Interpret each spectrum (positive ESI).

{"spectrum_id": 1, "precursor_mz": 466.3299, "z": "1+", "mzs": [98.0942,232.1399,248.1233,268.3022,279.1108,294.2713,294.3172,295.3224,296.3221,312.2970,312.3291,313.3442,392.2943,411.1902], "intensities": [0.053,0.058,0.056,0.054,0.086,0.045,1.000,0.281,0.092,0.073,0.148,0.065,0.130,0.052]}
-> Likely formula C23H48NO6P ([M+H]+, ion C23H49NO6P+). Confidence 0.93. RT 401 s.
Peaks:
- 268.3022 C18H38N+
- 294.3172 C20H40N+
- 312.3291 C20H42NO+
- 313.3442 C21H45O+
- 392.2943 C20H43NO4P+
Structure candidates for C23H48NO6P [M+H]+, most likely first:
- 9% CCCCCCCCC=CCCCCCCCCNCCOP(=O)(O)OCC(O)CO (in silico)
- 91% other

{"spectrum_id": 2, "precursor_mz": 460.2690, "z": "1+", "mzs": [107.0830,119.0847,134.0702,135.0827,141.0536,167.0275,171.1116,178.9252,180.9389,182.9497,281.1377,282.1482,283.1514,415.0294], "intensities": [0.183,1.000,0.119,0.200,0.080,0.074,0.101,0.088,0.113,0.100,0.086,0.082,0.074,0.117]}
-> The ion is C26H38NO6+. Confidence 0.92. RT 325 s.
Peaks:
- 119.0847 C9H11+
- 141.0536 C7H9O3+
- 281.1377 C15H21O5+
- 282.1482 C18H20NO2+

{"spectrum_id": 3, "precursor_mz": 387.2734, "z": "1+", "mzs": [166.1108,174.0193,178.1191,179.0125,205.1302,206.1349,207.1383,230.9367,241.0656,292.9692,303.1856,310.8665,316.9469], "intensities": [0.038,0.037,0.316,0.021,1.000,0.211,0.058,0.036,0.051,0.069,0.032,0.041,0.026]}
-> The ion is C20H36N4NaO2+. Confidence 0.98. RT 210 s.
Peaks:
- 205.1302 C10H18N2NaO+

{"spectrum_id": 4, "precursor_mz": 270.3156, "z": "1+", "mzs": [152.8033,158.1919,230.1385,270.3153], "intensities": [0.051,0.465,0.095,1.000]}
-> The ion is C18H40N+. Confidence 0.99. RT 346 s.
Peaks:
- 158.1919 C10H24N+
- 270.3153 C18H40N+ precursor

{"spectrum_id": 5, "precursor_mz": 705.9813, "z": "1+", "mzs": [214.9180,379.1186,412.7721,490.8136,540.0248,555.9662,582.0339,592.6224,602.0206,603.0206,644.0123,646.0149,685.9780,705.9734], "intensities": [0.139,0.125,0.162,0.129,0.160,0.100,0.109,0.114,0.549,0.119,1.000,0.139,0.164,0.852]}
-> Level 4: C19H22FNO20S2 | [M+K]+. RT 64 s.
Peaks:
- 490.8136 C4HFKO20S2+
- 602.0206 C17H22FKNO17S+
- 685.9780 C19H21KNO20S2+
- 705.9734 C19H22FKNO20S2+ precursor

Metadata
Sample origin: Oculina patagonica
Acquired on: maXis
Study design: Oculina patagonica corals and the pathogens Vibrio mediterranei and Vibrio coralliilyticus were studied alone and together, in petri-dish cultures and in coral experiments at 20 and 28 °C. Corals were uninfected, infected, or exposed to vibrios enclosed in dialysis membranes. The aim was to see how Vibrio competition changes coral metabolomes.
Material: coral tissue
Method: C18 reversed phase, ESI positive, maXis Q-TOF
Setting: 28 °C
Treatment: V. coralliilyticus alone in membrane
Dataset: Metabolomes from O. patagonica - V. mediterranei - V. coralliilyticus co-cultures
